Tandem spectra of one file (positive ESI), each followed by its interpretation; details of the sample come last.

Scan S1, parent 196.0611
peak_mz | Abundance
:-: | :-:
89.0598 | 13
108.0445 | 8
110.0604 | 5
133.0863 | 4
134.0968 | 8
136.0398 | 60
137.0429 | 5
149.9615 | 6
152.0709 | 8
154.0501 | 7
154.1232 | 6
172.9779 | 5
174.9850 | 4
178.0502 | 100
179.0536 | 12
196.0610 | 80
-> [M+H]+ of C9H9NO4. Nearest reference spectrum N-Acetyl Mesalazine, CC(=O)Nc1ccc(O)c(C(=O)O)c1; the fit is partial, so an isomer is as likely. Belongs to Benzenoids / Benzene and substituted derivatives. Retention 103 s.
Peaks: m/z 108.0445 C6H6NO+ loss of C3H4O3; m/z 110.0604 C6H8NO+ loss of C3H2O3; m/z 136.0398 C7H6NO2+ loss of C2H4O2; m/z 152.0709 C8H10NO2+ loss of CO2; m/z 154.0501 C7H8NO3+ loss of C2H2O; m/z 178.0502 C9H8NO3+ loss of H2O; m/z 196.0610 C9H10NO4+ (precursor)

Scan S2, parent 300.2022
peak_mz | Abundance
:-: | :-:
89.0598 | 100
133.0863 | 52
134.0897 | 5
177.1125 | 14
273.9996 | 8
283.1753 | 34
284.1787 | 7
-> [M+NH4]+ of C12H26O7: Hexaethylene glycol, OCCOCCOCCOCCOCCOCCO. Likely class: Organooxygen compounds. Retention 111 s.
Ranked candidates for C12H26O7 [M+NH4]+: Hexaethylene glycol, OCCOCCOCCOCCOCCOCCO: 0.92; none of these: 0.08
Peaks: m/z 89.0598 C4H9O2+ (piece *CCOCCO); m/z 133.0863 C6H13O3+ (piece *CCOCCOCCO); m/z 283.1753 C12H27O7+ loss of NH3

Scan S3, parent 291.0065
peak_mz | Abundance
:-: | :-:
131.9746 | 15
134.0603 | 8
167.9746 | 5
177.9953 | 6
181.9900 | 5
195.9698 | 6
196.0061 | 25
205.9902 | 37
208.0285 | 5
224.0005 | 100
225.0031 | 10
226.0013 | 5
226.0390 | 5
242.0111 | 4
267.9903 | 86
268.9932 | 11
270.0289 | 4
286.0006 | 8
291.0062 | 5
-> No annotation. Retention 112 s.

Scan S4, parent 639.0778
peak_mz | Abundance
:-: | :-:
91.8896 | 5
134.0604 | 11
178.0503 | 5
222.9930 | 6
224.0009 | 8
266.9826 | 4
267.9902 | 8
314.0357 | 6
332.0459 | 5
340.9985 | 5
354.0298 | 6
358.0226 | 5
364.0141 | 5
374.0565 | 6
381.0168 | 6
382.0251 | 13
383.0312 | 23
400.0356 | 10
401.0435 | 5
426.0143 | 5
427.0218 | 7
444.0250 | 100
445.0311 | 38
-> No confident match or formula. Retention 113 s.

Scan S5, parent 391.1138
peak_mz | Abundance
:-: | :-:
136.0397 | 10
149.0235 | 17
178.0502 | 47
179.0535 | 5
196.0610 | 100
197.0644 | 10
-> Ion formula C18H19N2O8+; adduct and structure open. Likely class: Benzene and substituted derivatives. Retention 113 s.
Peaks: m/z 136.0397 C7H6NO2+; m/z 149.0235 C8H5O3+; m/z 178.0502 C9H8NO3+; m/z 196.0610 C9H10NO4+

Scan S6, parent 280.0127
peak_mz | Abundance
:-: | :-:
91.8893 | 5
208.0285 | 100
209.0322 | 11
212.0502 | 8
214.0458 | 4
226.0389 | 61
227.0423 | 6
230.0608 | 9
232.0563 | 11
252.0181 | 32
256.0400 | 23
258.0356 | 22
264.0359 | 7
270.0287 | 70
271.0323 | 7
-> Unknown. Retention 114 s.

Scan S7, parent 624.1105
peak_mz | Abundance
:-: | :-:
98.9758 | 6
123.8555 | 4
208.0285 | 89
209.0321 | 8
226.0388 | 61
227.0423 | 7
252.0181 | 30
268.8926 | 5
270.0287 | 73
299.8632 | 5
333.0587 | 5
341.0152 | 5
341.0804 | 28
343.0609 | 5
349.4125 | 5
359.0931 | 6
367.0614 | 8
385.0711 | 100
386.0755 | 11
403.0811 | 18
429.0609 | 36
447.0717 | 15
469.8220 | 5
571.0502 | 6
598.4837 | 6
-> Unassigned. Retention 114 s.

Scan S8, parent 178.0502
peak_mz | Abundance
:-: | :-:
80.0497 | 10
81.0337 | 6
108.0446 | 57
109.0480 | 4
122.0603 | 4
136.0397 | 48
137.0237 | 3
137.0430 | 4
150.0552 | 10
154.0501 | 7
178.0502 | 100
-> Ion formula C9H8NO3+; adduct and structure open. Possibly formed in the source. Retention 120 s.
Peaks: m/z 80.0497 C5H6N+ loss of C4H2O3; m/z 81.0337 C5H5O+ loss of C4H3NO2; m/z 108.0446 C6H6NO+ loss of C3H2O2; m/z 122.0603 C7H8NO+ loss of C2O2; m/z 136.0397 C7H6NO2+ loss of C2H2O; m/z 137.0237 C7H5O3+ loss of C2H3N; m/z 150.0552 C8H8NO2+ loss of CO; m/z 178.0502 C9H8NO3+ (precursor)

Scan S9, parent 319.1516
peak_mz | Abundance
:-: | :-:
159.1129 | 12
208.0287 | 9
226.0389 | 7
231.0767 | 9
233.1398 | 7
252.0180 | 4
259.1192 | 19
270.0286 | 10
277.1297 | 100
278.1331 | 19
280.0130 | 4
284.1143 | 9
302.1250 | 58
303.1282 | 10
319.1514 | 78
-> Tentative composition C14H19N6O3+. Retention 121 s.
Peaks: m/z 159.1129 C7H15N2O2+; m/z 231.0767 C12H11N2O3+ loss of C2H8N4; m/z 233.1398 C12H17N4O+ loss of C2H2N2O2; m/z 259.1192 C13H15N4O2+ loss of CH4N2O; m/z 277.1297 C13H17N4O3+ loss of CH2N2; m/z 284.1143 C14H14N5O2+ loss of H2O + NH3; m/z 302.1250 C14H16N5O3+ loss of NH3; m/z 319.1514 C14H19N6O3+ (precursor)

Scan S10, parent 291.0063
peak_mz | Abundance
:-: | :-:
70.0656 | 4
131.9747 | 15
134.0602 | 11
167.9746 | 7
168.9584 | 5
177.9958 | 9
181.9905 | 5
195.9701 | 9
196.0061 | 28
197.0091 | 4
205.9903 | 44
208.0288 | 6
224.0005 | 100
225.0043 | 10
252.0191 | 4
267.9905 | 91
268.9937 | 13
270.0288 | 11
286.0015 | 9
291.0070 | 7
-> Unassigned. Retention 122 s.

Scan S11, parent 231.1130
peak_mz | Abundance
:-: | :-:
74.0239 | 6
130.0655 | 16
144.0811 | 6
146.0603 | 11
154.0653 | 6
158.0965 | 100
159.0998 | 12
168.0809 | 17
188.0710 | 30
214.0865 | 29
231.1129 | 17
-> Neutral formula C13H14N2O2 ([M+H]+); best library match Tetrahydroharman-3-carboxylic acid, SMILES CC1NC(C(=O)O)Cc2c1[nH]c1ccccc21. Class: Alkaloids and derivatives > Harmala alkaloids. Retention 123 s.
Peaks: m/z 74.0239 C2H4NO2+; m/z 130.0655 C9H8N+ indolylmethyl (quinolinium); m/z 144.0811 C10H10N+ loss of C3H5NO2; m/z 146.0603 C9H8NO+ loss of C4H7NO; m/z 154.0653 C11H8N+ loss of C2H7NO2; m/z 158.0965 C11H12N+ loss of C2H3NO2; m/z 168.0809 C12H10N+ loss of CH5NO2; m/z 188.0710 C11H10NO2+ loss of C2H5N; m/z 214.0865 C13H12NO2+ loss of NH3; m/z 231.1129 C13H15N2O2+ (precursor)

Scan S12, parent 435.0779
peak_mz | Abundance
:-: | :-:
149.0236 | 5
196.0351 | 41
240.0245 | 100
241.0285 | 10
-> Unknown. Retention 123 s.

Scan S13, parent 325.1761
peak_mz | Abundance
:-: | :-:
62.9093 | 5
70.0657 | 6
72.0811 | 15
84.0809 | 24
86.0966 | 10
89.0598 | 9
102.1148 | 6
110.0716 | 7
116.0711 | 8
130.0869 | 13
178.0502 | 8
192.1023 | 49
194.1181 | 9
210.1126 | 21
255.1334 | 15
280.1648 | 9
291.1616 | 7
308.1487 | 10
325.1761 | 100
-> Tentative composition C16H25N2O5+. Another ion of the same compound would help confirm this. Retention 124 s.
Peaks: m/z 70.0657 C4H8N+; m/z 72.0811 C4H10N+; m/z 84.0809 C5H10N+; m/z 86.0966 C5H12N+; m/z 89.0598 C4H9O2+; m/z 116.0711 C5H10NO2+; m/z 130.0869 C6H12NO2+; m/z 178.0502 C9H8NO3+; m/z 192.1023 C11H14NO2+; m/z 194.1181 C11H16NO2+; m/z 210.1126 C11H16NO3+; m/z 308.1487 C16H22NO5+ loss of NH3; m/z 325.1761 C16H25N2O5+ (precursor)

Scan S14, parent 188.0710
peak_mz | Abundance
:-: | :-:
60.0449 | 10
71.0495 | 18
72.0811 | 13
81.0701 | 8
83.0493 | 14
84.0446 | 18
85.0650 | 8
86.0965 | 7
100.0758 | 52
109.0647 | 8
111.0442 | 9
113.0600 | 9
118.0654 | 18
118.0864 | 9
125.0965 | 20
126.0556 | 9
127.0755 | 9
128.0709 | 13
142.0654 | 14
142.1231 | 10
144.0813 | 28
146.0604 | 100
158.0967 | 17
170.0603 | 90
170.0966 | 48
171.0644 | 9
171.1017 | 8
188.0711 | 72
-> Ion formula C11H10NO2+; adduct and structure open. Possibly formed in the source. Retention 125 s.
Peaks: m/z 83.0493 C5H7O+; m/z 84.0446 C4H6NO+; m/z 111.0442 C6H7O2+ loss of C5H3N; m/z 118.0654 C8H8N+ loss of C3H2O2; m/z 142.0654 C10H8N+ loss of CH2O2; m/z 144.0813 C10H10N+ loss of CO2; m/z 146.0604 C9H8NO+ loss of C2H2O; m/z 170.0603 C11H8NO+ loss of H2O; m/z 188.0711 C11H10NO2+ (precursor)

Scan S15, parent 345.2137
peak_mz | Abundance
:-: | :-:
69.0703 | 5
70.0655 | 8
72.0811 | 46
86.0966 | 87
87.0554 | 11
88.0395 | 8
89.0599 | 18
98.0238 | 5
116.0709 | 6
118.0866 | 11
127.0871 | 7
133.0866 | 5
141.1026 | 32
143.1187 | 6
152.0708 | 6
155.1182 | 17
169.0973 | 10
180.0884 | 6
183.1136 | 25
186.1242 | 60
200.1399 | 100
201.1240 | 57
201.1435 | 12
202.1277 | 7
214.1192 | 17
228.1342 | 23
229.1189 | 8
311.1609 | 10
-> C15H29N4O5+; most likely C15H28N4O5 as [M+H]+. No structure assigned. Retention 125 s.
Peaks: m/z 69.0703 C5H9+; m/z 70.0655 C4H8N+; m/z 72.0811 C4H10N+; m/z 86.0966 C5H12N+; m/z 87.0554 C3H7N2O+; m/z 88.0395 C3H6NO2+; m/z 89.0599 C4H9O2+; m/z 98.0238 C4H4NO2+; m/z 116.0709 C5H10NO2+; m/z 118.0866 C5H12NO2+; m/z 127.0871 C6H11N2O+; m/z 133.0866 C6H13O3+; m/z 141.1026 C7H13N2O+; m/z 143.1187 C7H15N2O+; m/z 152.0708 C8H10NO2+; m/z 155.1182 C8H15N2O+; m/z 169.0973 C8H13N2O2+; m/z 183.1136 C9H15N2O2+; m/z 186.1242 C8H16N3O2+; m/z 200.1399 C9H18N3O2+; m/z 201.1240 C9H17N2O3+; m/z 214.1192 C9H16N3O3+; m/z 228.1342 C10H18N3O3+; m/z 229.1189 C10H17N2O4+

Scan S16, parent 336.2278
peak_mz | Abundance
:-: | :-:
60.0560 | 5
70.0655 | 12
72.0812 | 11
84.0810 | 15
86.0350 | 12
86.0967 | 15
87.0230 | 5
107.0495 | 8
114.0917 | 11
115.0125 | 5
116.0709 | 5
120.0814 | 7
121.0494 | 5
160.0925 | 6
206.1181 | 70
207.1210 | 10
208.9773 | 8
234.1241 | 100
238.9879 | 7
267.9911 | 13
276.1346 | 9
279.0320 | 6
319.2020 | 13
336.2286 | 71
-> C18H30N3O3+; most likely C18H29N3O3 as [M+H]+. No structure assigned. Likely class: Phenols. Retention 127 s.
Ranked candidates for C18H29N3O3 [M+H]+: CC(=O)NCCCCNCCCNC(=O)CCc1ccc(O)cc1 (in silico): 0.20; none of these: 0.80
Peaks: m/z 70.0655 C4H8N+; m/z 72.0812 C4H10N+; m/z 84.0810 C5H10N+; m/z 86.0967 C5H12N+; m/z 107.0495 C7H7O+; m/z 114.0917 C6H12NO+; m/z 116.0709 C5H10NO2+; m/z 120.0814 C8H10N+; m/z 206.1181 C12H16NO2+; m/z 234.1241 C12H16N3O2+; m/z 319.2020 C18H27N2O3+ loss of NH3; m/z 336.2286 C18H30N3O3+ (precursor)

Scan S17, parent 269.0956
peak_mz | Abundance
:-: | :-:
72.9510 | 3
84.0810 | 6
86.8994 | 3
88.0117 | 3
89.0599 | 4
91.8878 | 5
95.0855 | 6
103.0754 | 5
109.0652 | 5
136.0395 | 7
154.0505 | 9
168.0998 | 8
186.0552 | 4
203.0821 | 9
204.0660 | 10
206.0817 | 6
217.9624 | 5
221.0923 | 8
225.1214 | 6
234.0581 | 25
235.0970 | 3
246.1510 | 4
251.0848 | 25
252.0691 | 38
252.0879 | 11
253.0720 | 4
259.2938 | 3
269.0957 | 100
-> Ion C12H17N2O3S+; neutral C12H16N2O3S, RDBE 6; structure open. Retention 128 s.
Peaks: m/z 84.0810 C5H10N+; m/z 95.0855 C7H11+; m/z 103.0754 C5H11O2+; m/z 109.0652 C7H9O+; m/z 136.0395 C7H6NO2+; m/z 154.0505 C7H8NO3+; m/z 186.0552 C11H8NO2+ loss of CH9NOS; m/z 203.0821 C11H11N2O2+ loss of CH6OS; m/z 204.0660 C11H10NO3+ loss of CH7NS; m/z 206.0817 C11H12NO3+ loss of CH5NS; m/z 221.0923 C11H13N2O3+ loss of CH4S; m/z 234.0581 C12H12NO2S+ loss of H2O + NH3; m/z 251.0848 C12H15N2O2S+ loss of H2O; m/z 252.0691 C12H14NO3S+ loss of NH3; m/z 269.0957 C12H17N2O3S+ (precursor)

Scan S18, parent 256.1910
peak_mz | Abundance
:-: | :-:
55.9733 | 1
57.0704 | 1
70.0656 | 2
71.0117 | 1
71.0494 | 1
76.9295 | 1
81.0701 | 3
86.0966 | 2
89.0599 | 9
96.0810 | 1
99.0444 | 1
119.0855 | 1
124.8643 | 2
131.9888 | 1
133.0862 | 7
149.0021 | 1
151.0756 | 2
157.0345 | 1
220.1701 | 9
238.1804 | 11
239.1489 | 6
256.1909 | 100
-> Ion formula C14H26NO3+; adduct and structure open. Retention 128 s.
Peaks: m/z 57.0704 C4H9+; m/z 70.0656 C4H8N+; m/z 71.0494 C4H7O+; m/z 81.0701 C6H9+; m/z 86.0966 C5H12N+; m/z 96.0810 C6H10N+; m/z 99.0444 C5H7O2+; m/z 119.0855 C9H11+; m/z 220.1701 C14H22NO+ loss of 2 H2O; m/z 238.1804 C14H24NO2+ loss of H2O; m/z 256.1909 C14H26NO3+ (precursor)

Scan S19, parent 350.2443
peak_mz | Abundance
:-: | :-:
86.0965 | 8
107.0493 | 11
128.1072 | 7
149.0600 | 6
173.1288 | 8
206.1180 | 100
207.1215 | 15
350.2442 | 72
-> C19H32N3O3+; most likely C19H31N3O3 as [M+H]+. No structure assigned. Retention 129 s.
Ranked candidates for C19H31N3O3 [M+H]+: CCC(=O)NCCCCNCCCNC(=O)CCc1ccc(O)cc1 (in silico): 0.17; none of these: 0.83
Peaks: m/z 86.0965 C5H12N+; m/z 107.0493 C7H7O+; m/z 128.1072 C7H14NO+; m/z 149.0600 C9H9O2+; m/z 173.1288 C8H17N2O2+; m/z 206.1180 C12H16NO2+; m/z 350.2442 C19H32N3O3+ (precursor)

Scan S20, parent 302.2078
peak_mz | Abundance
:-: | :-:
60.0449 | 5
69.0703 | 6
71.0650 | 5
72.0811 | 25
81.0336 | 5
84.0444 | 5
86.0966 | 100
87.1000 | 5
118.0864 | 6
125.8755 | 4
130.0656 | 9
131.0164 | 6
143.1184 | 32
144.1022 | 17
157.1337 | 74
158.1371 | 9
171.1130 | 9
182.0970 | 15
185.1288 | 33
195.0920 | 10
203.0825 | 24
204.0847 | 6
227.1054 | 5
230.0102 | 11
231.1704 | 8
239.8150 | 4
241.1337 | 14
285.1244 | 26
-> C14H28N3O4+; most likely C14H27N3O4 as [M+H]+. No structure assigned. Retention 129 s.
Peaks: m/z 60.0449 C2H6NO+; m/z 69.0703 C5H9+; m/z 72.0811 C4H10N+; m/z 81.0336 C5H5O+; m/z 84.0444 C4H6NO+; m/z 86.0966 C5H12N+; m/z 118.0864 C5H12NO2+; m/z 130.0656 C9H8N+; m/z 143.1184 C7H15N2O+; m/z 144.1022 C7H14NO2+; m/z 157.1337 C8H17N2O+; m/z 171.1130 C8H15N2O2+; m/z 185.1288 C9H17N2O2+; m/z 231.1704 C11H23N2O3+ loss of C3H5NO

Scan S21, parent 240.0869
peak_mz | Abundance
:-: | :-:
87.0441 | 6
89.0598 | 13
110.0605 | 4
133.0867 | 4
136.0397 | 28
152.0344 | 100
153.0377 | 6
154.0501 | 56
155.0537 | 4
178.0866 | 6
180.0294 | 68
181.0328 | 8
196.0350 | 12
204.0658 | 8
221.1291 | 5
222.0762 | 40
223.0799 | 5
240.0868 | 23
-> C11H14NO5+; most likely C11H13NO5 as [M+H]+. No structure assigned. Likely class: Benzene and substituted derivatives. Retention 130 s.
Ranked candidates for C11H13NO5 [M+H]+: CC(O)CC(=O)Nc1ccc(O)c(C(=O)O)c1 (in silico): 0.08; O=C(CCCO)Nc1ccc(O)c(C(=O)O)c1 (in silico): 0.07; none of these: 0.85
Peaks: m/z 87.0441 C4H7O2+; m/z 89.0598 C4H9O2+; m/z 110.0605 C6H8NO+; m/z 136.0397 C7H6NO2+; m/z 152.0344 C7H6NO3+ loss of C4H8O2; m/z 154.0501 C7H8NO3+ loss of C4H6O2; m/z 178.0866 C10H12NO2+ loss of CH2O3; m/z 180.0294 C8H6NO4+ loss of C3H8O; m/z 204.0658 C11H10NO3+ loss of 2 H2O; m/z 222.0762 C11H12NO4+ loss of H2O; m/z 240.0868 C11H14NO5+ (precursor)

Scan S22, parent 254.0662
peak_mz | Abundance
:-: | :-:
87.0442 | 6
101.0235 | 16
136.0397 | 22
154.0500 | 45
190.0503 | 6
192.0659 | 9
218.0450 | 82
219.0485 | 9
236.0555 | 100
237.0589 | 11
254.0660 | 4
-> C11H12NO6+; most likely C11H11NO6 as [M+H]+. No structure assigned. Retention 131 s.
Ranked candidates for C11H11NO6 [M+H]+: 5-(3-carboxypropanoylamino)-2-hydroxybenzoic acid, O=C(O)CCC(=O)Nc1ccc(O)c(C(=O)O)c1: 0.49; 4-(3-carboxypropanoylamino)-2-hydroxybenzoic acid, O=C(O)CCC(=O)Nc1ccc(C(=O)O)c(O)c1: 0.12; none of these: 0.39
Peaks: m/z 87.0442 C4H7O2+; m/z 101.0235 C4H5O3+; m/z 136.0397 C7H6NO2+; m/z 154.0500 C7H8NO3+; m/z 190.0503 C10H8NO3+ loss of CH2O2 + H2O; m/z 192.0659 C10H10NO3+ loss of CH2O3; m/z 218.0450 C11H8NO4+ loss of 2 H2O; m/z 236.0555 C11H10NO5+ loss of H2O; m/z 254.0660 C11H12NO6+ (precursor)

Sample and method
Source: Homo sapiens
Instrument: Q Exactive
Study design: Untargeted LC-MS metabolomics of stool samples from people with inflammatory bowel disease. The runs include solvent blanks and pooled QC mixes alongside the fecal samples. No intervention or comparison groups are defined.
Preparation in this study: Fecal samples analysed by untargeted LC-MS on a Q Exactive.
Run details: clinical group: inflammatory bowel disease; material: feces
Study: IBD Stool Samples Metabolomics
Accession: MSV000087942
